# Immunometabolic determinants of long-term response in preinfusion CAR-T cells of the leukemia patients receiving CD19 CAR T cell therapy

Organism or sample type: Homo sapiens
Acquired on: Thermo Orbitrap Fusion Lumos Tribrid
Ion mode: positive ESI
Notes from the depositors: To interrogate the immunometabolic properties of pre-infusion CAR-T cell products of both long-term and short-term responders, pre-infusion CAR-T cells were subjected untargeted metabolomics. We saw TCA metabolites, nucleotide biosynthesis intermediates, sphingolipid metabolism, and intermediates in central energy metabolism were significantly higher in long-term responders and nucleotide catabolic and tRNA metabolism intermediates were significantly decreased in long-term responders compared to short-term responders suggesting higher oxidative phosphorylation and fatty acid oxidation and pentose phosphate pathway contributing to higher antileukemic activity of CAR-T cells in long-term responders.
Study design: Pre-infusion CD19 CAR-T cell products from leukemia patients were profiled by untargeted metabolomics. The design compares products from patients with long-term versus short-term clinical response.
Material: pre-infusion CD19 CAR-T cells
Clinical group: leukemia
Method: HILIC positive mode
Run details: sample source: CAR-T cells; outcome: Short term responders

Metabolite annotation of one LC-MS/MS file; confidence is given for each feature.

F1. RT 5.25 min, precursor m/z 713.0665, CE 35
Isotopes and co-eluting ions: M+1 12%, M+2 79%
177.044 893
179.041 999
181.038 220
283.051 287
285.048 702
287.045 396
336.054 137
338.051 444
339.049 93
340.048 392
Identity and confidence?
No confident match or formula.

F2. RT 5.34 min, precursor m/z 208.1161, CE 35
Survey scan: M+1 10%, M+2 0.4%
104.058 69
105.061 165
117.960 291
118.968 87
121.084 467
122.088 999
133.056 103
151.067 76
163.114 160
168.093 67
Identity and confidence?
Not annotated.

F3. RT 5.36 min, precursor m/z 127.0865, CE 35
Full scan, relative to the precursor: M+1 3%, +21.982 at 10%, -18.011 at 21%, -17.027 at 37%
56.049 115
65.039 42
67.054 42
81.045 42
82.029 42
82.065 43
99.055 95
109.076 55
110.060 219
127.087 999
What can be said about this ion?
C6H11N2O+; most likely C6H10N2O as [M+H]+. No structure assigned.
Chance of each structure for C6H10N2O [M+H]+: 3-methyl-1,5,6,7-tetrahydro-1,4-diazepin-2-one, CC1=NCCCNC1=O (0.06); 2,5-diaminocyclohexa-1,5-dien-1-ol, NC1=CC(O)=C(N)CC1 (0.04); NC1=CC(N)=C(O)CC1 (in silico) (0.04); none of these (0.86)
